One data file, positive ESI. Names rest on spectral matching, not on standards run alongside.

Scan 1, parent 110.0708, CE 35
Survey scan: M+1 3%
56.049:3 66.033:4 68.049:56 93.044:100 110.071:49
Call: Ion C5H8N3+, likely [M+H]+ of C5H7N3; structure open. Retention 5.6 min.
Candidates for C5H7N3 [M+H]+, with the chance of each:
  Brunfelsamidine (Pyrrole-3-carboxamidine), NC(N)=C1C=CN=C1 0.15
  5-imino-4-methylpyrrol-2-amine, CC1=CC(N)=NC1=N 0.04
  pyrrole-1-carboximidamide, N=C(N)n1cccc1 0.03
  other 0.78
Peak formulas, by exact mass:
  68.049 C4H6N+ (CH2N2 lost)
  93.044 C5H5N2+ (NH3 lost)
  110.071 precursor

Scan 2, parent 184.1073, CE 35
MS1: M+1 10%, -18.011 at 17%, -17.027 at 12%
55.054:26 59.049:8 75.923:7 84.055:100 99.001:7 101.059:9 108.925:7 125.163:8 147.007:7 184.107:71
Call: Ion formula C8H14N3O2+; adduct and structure open. Retention 5.6 min.
Peak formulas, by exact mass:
  55.054 C4H7+
  59.049 C3H7O+
  84.055 C3H6N3+
  101.059 C5H9O2+ (C3H5N3 lost)
  184.107 precursor

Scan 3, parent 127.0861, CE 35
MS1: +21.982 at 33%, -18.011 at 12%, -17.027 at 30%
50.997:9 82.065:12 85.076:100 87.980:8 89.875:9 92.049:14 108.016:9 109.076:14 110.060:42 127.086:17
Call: Ion C6H11N2O+, likely [M+H]+ of C6H10N2O; structure open. Retention 5.6 min.
Peak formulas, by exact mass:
  82.065 C5H8N+ (CH3NO lost)
  85.076 C4H9N2+ (C2H2O lost)
  92.049 C6H6N+ (H2O + NH3 lost)
  109.076 C6H9N2+ (H2O lost)
  110.060 C6H8NO+ (NH3 lost)
  127.086 precursor

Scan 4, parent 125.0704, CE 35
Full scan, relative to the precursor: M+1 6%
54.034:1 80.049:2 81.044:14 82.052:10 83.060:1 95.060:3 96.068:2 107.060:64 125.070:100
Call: Ion C6H9N2O+, likely [M+H]+ of C6H8N2O; structure open. Retention 5.7 min.
Candidates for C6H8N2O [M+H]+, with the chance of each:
  6,7-dihydro-5H-pyrrolo[1,2-a]imidazol-6-ol, OC1Cc2nccn2C1 0.27
  3-(1H-imidazol-5-yl)prop-1-en-1-ol, OC=CCc1cnc[nH]1 0.08
  other 0.65
Peak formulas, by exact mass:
  81.044 C4H5N2+ (C2H4O lost)
  95.060 C5H7N2+ (CH2O lost)
  107.060 C6H7N2+ (H2O lost)
  125.070 precursor

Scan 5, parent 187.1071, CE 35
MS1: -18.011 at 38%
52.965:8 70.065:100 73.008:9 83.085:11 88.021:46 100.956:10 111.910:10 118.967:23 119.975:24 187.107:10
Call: Ion formula C8H15N2O3+; adduct and structure open. Possibly formed in the source. Retention 5.7 min.
Peak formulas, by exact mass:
  70.065 C4H8N+
  83.085 C6H11+
  187.107 precursor

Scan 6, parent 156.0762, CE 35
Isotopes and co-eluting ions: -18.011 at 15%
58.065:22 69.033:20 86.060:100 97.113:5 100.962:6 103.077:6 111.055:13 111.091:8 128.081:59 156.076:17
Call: Ion formula C6H10N3O2+; adduct and structure open. Retention 5.7 min.
Peak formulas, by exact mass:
  58.065 C3H8N+ (C3H2N2O2 lost)
  69.033 C4H5O+ (C2H5N3O lost)
  86.060 C4H8NO+ (C2H2N2O lost)
  111.055 C5H7N2O+ (CH3NO lost)
  128.081 C5H10N3O+ (CO lost)
  156.076 precursor

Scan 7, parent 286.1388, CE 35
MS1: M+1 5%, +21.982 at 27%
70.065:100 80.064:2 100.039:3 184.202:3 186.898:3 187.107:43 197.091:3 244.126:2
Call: Ion formula C12H20N3O5+; adduct and structure open. Retention 5.7 min.
Peak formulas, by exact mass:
  70.065 C4H8N+
  187.107 C8H15N2O3+ (C4H5NO2 lost)

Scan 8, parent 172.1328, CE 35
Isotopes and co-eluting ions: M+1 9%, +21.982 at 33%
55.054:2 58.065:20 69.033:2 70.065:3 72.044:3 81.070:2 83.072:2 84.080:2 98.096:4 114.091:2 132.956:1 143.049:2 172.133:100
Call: Ion formula C9H18NO2+; adduct and structure open. Retention 5.8 min.
Peak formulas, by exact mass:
  55.054 C4H7+
  58.065 C3H8N+
  69.033 C4H5O+
  70.065 C4H8N+
  72.044 C3H6NO+
  81.070 C6H9+ (C3H9NO2 lost)
  84.080 C5H10N+ (C4H8O2 lost)
  98.096 C6H12N+ (C3H6O2 lost)
  114.091 C6H12NO+ (C3H6O lost)
  172.133 precursor

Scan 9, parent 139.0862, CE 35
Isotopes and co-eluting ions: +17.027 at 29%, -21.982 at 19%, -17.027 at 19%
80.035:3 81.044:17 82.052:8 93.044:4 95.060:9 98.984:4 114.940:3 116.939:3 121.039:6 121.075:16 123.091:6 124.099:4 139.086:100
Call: Ion C7H11N2O+, likely [M+H]+ of C7H10N2O; structure open. Retention 5.8 min.
Peak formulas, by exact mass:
  81.044 C4H5N2+ (C3H6O lost)
  93.044 C5H5N2+ (C2H6O lost)
  95.060 C5H7N2+ (C2H4O lost)
  121.075 C7H9N2+ (H2O lost)
  139.086 precursor

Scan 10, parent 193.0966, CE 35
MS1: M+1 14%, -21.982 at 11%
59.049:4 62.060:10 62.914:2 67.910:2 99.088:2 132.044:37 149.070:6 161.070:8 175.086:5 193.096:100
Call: Ion formula C10H13N2O2+; adduct and structure open. Retention 5.8 min.
Peak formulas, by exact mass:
  59.049 C3H7O+
  62.060 C2H8NO+
  132.044 C8H6NO+ (C2H7NO lost)
  149.070 C8H9N2O+ (C2H4O lost)
  161.070 C9H9N2O+ (CH4O lost)
  175.086 C10H11N2O+ (H2O lost)
  193.096 precursor

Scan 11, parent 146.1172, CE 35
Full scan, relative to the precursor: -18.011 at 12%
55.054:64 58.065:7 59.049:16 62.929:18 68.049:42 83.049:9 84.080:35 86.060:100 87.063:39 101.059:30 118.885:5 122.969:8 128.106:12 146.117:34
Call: Ion formula C7H16NO2+; adduct and structure open. Retention 5.8 min.
Peak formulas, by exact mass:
  55.054 C4H7+ (C3H9NO2 lost)
  58.065 C3H8N+ (C4H8O2 lost)
  59.049 C3H7O+ (C4H9NO lost)
  68.049 C4H6N+ (C3H10O2 lost)
  83.049 C5H7O+ (C2H9NO lost)
  84.080 C5H10N+ (C2H6O2 lost)
  86.060 C4H8NO+ (C3H8O lost)
  101.059 C5H9O2+ (C2H7N lost)
  128.106 C7H14NO+ (H2O lost)
  146.117 precursor

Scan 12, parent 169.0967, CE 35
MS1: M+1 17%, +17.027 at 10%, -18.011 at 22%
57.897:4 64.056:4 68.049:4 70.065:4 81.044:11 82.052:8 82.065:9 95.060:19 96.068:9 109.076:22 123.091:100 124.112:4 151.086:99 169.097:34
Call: Ion C8H13N2O2+, likely [M+H]+ of C8H12N2O2; structure open. Retention 5.8 min.
Candidates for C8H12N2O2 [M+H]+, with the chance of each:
  4-(1-methylimidazol-4-yl)butanoic acid, Cn1cnc(CCCC(=O)O)c1 0.17
  4-(1-methylimidazol-2-yl)butanoic acid, Cn1ccnc1CCCC(=O)O 0.09
  other 0.74
Peak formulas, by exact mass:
  70.065 C4H8N+ (C4H5NO2 lost)
  81.044 C4H5N2+ (C4H8O2 lost)
  82.065 C5H8N+ (C3H5NO2 lost)
  95.060 C5H7N2+ (C3H6O2 lost)
  109.076 C6H9N2+ (C2H4O2 lost)
  123.091 C7H11N2+ (CH2O2 lost)
  151.086 C8H11N2O+ (H2O lost)
  169.097 precursor

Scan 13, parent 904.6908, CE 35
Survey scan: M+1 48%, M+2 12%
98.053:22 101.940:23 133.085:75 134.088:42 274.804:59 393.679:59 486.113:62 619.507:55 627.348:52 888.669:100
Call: Unknown. Retention 5.8 min.

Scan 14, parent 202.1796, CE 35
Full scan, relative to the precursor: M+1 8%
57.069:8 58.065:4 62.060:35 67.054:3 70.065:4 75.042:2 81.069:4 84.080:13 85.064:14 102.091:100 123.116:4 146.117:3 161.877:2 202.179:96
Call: 4-Hydroxy-1-(2-hydroxyethyl)-2,2,6,6-tetramethylpiperidine, C11H23NO2, [M+H]+, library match (level 2). SMILES CC1(C)CC(O)CC(C)(C)N1CCO No standard was run, so an isomer is possible. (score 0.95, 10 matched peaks). Retention 5.8 min.
Peak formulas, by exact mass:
  57.069 C4H9+
  58.065 C3H8N+
  62.060 C2H8NO+
  67.054 C5H7+
  81.069 C6H9+
  84.080 C5H10N+ tetrahydropyridinium (piperidine type)
  85.064 C5H9O+
  102.091 C5H12NO+
  123.116 C9H15+ (C2H9NO2 lost)
  146.117 C7H16NO2+ (C4H8 lost)
  202.179 precursor

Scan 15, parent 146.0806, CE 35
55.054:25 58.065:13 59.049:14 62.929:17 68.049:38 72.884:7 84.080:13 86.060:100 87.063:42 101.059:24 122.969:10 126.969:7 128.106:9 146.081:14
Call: Ion C6H12NO3+, likely [M+H]+ of C6H11NO3; structure open. Retention 5.8 min.
Candidates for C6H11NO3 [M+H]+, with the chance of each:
  COC(=O)C1CC(O)CN1 0.43
  other 0.57
Peak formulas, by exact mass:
  55.054 C4H7+ (C2H5NO3 lost)
  58.065 C3H8N+ (C3H4O3 lost)
  59.049 C3H7O+ (C3H5NO2 lost)
  68.049 C4H6N+ (C2H6O3 lost)
  84.080 C5H10N+ (CH2O3 lost)
  86.060 C4H8NO+ (C2H4O2 lost)
  101.059 C5H9O2+ (CH3NO lost)
  146.081 precursor

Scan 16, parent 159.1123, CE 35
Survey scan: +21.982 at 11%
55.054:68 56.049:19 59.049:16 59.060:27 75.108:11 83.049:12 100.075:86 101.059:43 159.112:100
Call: Ion C7H15N2O2+, likely [M+H]+ of C7H14N2O2; structure open. Retention 5.9 min.
Candidates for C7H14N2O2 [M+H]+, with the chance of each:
  5-(1-aminoethylideneamino)pentanoic acid, CC(N)=NCCCCC(=O)O 0.41
  other 0.59
Peak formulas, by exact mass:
  55.054 C4H7+
  56.049 C3H6N+
  59.049 C3H7O+
  59.060 C2H7N2+
  83.049 C5H7O+ (C2H8N2O lost)
  100.075 C5H10NO+ (C2H5NO lost)
  101.059 C5H9O2+ (C2H6N2 lost)
  159.112 precursor

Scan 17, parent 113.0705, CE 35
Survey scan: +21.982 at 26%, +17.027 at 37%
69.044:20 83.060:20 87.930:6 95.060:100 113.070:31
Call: Ion C5H9N2O+, likely [M+H]+ of C5H8N2O; structure open. Retention 5.9 min.
Candidates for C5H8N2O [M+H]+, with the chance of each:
  (1-Methyl-1H-imidazol-2-yl)methanol, Cn1ccnc1CO 0.28
  (5-methyl-1H-imidazol-4-yl)methanol, Cc1[nH]cnc1CO 0.03
  other 0.69
Peak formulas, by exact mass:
  69.044 C3H5N2+ (C2H4O lost)
  83.060 C4H7N2+ (CH2O lost)
  95.060 C5H7N2+ (H2O lost)
  113.070 precursor

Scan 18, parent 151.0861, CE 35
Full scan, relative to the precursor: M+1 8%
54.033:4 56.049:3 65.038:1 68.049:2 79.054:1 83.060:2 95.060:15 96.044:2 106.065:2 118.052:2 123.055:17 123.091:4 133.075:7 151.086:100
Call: Ion C8H11N2O+, likely [M+H]+ of C8H10N2O; structure open. Retention 6.1 min.
Candidates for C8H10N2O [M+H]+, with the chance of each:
  7,8-Dihydro-3-methylpyrrolo[1,2-a]pyrimidin-2(6H)-one, Cc1cn2c(nc1=O)CCC2 0.13
  other 0.87
Peak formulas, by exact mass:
  54.033 C3H4N+ (C5H7NO lost)
  56.049 C3H6N+ (C5H5NO lost)
  65.038 C5H5+ (C3H6N2O lost)
  68.049 C4H6N+ (C4H5NO lost)
  79.054 C6H7+ (C2H4N2O lost)
  83.060 C4H7N2+ (C4H4O lost)
  95.060 C5H7N2+ (C3H4O lost)
  96.044 C5H6NO+ (C3H5N lost)
  106.065 C7H8N+ (CH3NO lost)
  118.052 C7H6N2+•
  123.055 C6H7N2O+ (C2H4 lost)
  123.091 C7H11N2+ (CO lost)
  133.075 C8H9N2+ (H2O lost)
  151.086 precursor

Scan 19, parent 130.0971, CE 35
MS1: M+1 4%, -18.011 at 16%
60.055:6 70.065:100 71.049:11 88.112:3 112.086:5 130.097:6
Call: Ion C5H12N3O+, likely [M+H]+ of C5H11N3O; structure open. Retention 6.2 min.
Candidates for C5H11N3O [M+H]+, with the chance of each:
  4-guanidinobutanal, N=C(N)NCCCC=O 0.30
  2-hydroxypyrrolidine-1-carboximidamide, N=C(N)N1CCCC1O 0.15
  other 0.55
Peak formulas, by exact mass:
  70.065 C4H8N+ (CH4N2O lost)
  71.049 C4H7O+ (CH5N3 lost)
  112.086 C5H10N3+ (H2O lost)
  130.097 precursor

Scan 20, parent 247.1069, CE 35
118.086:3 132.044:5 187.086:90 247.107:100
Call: Ion formula C13H15N2O3+; adduct and structure open. Retention 6.2 min.
Peak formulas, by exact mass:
  132.044 C8H6NO+
  187.086 C11H11N2O+ (C2H4O2 lost)
  247.107 precursor

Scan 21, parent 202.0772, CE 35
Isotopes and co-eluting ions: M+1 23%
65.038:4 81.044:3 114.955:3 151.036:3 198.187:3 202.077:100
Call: Unknown. Retention 6.2 min.

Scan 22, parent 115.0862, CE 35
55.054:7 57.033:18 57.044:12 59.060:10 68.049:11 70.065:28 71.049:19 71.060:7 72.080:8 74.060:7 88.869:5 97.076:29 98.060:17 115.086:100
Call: Ion C5H11N2O+, likely [M+H]+ of C5H10N2O; structure open. Retention 6.3 min.
Peak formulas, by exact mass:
  55.054 C4H7+ (CH4N2O lost)
  57.033 C3H5O+ (C2H6N2 lost)
  57.044 C2H5N2+ (C3H6O lost)
  59.060 C2H7N2+ (C3H4O lost)
  68.049 C4H6N+ (CH5NO lost)
  70.065 C4H8N+ (CH3NO lost)
  71.049 C4H7O+ (CH4N2 lost)
  71.060 C3H7N2+ (C2H4O lost)
  72.080 C4H10N+ (HNCO lost)
  74.060 C3H8NO+ (C2H3N lost)
  97.076 C5H9N2+ (H2O lost)
  98.060 C5H8NO+ (NH3 lost)
  115.086 precursor

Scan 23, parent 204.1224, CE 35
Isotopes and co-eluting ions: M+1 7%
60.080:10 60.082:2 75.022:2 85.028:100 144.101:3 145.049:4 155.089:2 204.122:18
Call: Ion formula C9H18NO4+; adduct and structure open. Class: Carboxylic acids and derivatives. Retention 6.3 min.
Peak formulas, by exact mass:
  60.080 C3H10N+
  85.028 C4H5O2+
  145.049 C6H9O4+ (C3H9N lost)
  204.122 precursor

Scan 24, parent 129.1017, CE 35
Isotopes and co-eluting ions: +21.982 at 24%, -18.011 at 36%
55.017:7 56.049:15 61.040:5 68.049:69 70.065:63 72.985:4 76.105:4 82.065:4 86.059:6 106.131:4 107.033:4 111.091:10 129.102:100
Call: Ion C6H13N2O+, likely [M+H]+ of C6H12N2O; structure open. Retention 6.4 min.
Peak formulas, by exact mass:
  55.017 C3H3O+ (C3H10N2 lost)
  56.049 C3H6N+ (C3H7NO lost)
  68.049 C4H6N+ (C2H7NO lost)
  70.065 C4H8N+ (C2H5NO lost)
  82.065 C5H8N+ (CH5NO lost)
  86.059 C4H8NO+ (C2H5N lost)
  111.091 C6H11N2+ (H2O lost)
  129.102 precursor

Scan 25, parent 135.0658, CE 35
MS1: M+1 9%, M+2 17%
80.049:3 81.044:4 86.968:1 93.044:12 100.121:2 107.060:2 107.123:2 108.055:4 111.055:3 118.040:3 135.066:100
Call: Ion C6H7N4+, likely [M+H]+ of C6H6N4; structure open. Retention 6.4 min.
Peak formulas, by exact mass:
  80.049 C5H6N+ (CHN3 lost)
  81.044 C4H5N2+ (C2H2N2 lost)
  93.044 C5H5N2+ (CH2N2 lost)
  108.055 C5H6N3+ (HCN lost)
  118.040 C6H4N3+ (NH3 lost)
  135.066 precursor

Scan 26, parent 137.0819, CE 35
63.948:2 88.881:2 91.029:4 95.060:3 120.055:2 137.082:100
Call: Ion C6H9N4+, likely [M+H]+ of C6H8N4; structure open. Retention 6.5 min.
Peak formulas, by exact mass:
  91.029 C5H3N2+ (CH6N2 lost)
  95.060 C5H7N2+ (CH2N2 lost)
  120.055 C6H6N3+ (NH3 lost)
  137.082 precursor

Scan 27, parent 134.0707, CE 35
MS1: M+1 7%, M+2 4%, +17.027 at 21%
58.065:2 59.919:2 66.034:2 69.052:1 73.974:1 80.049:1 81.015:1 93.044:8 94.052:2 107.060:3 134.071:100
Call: Ion formula C7H8N3+; adduct and structure open. Retention 6.5 min.
Peak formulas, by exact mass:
  66.034 C4H4N+ (C3H4N2 lost)
  80.049 C5H6N+ (C2H2N2 lost)
  93.044 C5H5N2+ (C2H3N lost)
  94.052 C5H6N2+•
  107.060 C6H7N2+ (HCN lost)
  134.071 precursor

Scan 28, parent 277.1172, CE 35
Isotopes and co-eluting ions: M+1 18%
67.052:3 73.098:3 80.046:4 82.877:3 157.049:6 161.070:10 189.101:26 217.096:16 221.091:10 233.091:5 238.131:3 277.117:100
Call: Formula C14H16N2O4 ([M+H]+), rings plus double bonds: 8. No structure assigned. Retention 6.6 min.
Peak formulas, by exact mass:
  157.049 C7H9O4+
  161.070 C9H9N2O+
  189.101 C11H13N2O+ (C3H4O3 lost)
  217.096 C12H13N2O2+ (C2H4O2 lost)
  221.091 C11H13N2O3+ (C3H4O lost)
  233.091 C12H13N2O3+ (C2H4O lost)
  277.117 precursor

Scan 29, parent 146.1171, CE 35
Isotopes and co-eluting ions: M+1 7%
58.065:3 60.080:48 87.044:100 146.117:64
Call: Ion formula C7H16NO2+; adduct and structure open. Retention 6.6 min.
Peak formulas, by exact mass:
  60.080 C3H10N+ (C4H6O2 lost)
  87.044 C4H7O2+ (C3H9N lost)
  146.117 precursor

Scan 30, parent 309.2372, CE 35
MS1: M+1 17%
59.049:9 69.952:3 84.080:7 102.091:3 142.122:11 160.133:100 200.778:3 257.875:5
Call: Ion C14H33N2O5+, likely [M+H]+ of C14H32N2O5; structure open. Class: Organonitrogen compounds. Retention 6.6 min.
Candidates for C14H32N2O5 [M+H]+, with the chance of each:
  CC(O)CN(CC[N+]([O-])(CC(C)O)CC(C)O)CC(C)O (in silico) 0.12
  CC(O)CN(CCN(CC(C)O)CC(O)CO)CC(C)O (in silico) 0.06
  other 0.82
Peak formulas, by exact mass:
  59.049 C3H7O+
  84.080 C5H10N+
  142.122 C8H16NO+
  160.133 C8H18NO2+

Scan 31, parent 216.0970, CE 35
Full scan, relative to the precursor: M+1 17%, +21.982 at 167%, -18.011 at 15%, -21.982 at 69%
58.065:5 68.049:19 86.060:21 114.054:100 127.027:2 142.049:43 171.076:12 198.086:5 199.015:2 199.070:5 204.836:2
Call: Ion C8H14N3O4+, likely [M+H]+ of C8H13N3O4; structure open. Class: Carboxylic acids and derivatives. Retention 6.7 min.
Candidates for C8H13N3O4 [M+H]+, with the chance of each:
  NC(=O)CNC(=O)C1CC(O)CN1C=O (in silico) 0.12
  NC(=O)CNC(=O)CN1CC(O)CC1=O 0.04
  other 0.84
Peak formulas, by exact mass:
  58.065 C3H8N+
  68.049 C4H6N+
  86.060 C4H8NO+
  114.054 C5H8NO2+
  142.049 C6H8NO3+ (C2H6N2O lost)
  171.076 C7H11N2O3+ (CH3NO lost)
  198.086 C8H12N3O3+ (H2O lost)
  199.070 C8H11N2O4+ (NH3 lost)

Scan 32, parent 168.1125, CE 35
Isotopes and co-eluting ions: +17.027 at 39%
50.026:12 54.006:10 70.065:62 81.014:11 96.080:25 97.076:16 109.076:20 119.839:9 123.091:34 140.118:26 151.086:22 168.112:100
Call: Ion formula C8H14N3O+; adduct and structure open. Retention 6.7 min.
Peak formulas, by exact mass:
  70.065 C4H8N+ (C4H6N2O lost)
  96.080 C6H10N+ (C2H4N2O lost)
  97.076 C5H9N2+ (C3H5NO lost)
  109.076 C6H9N2+ (C2H5NO lost)
  123.091 C7H11N2+ (CH3NO lost)
  140.118 C7H14N3+ (CO lost)
  151.086 C8H11N2O+ (NH3 lost)
  168.112 precursor

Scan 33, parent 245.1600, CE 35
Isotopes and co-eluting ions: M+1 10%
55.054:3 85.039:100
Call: Ion formula C10H21N4O3+; adduct and structure open. Retention 6.7 min.
Peak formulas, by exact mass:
  85.039 C3H5N2O+

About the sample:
Source: Homo sapiens
Instrument: Obitrap ID-X Tribrid
Time: 219 days post-mortem
Clinical group: deceased body donor
Decomposition stage: Skeletonised
Method: HILIC, positive ESI, metabolomics
Material: tibial bone
Data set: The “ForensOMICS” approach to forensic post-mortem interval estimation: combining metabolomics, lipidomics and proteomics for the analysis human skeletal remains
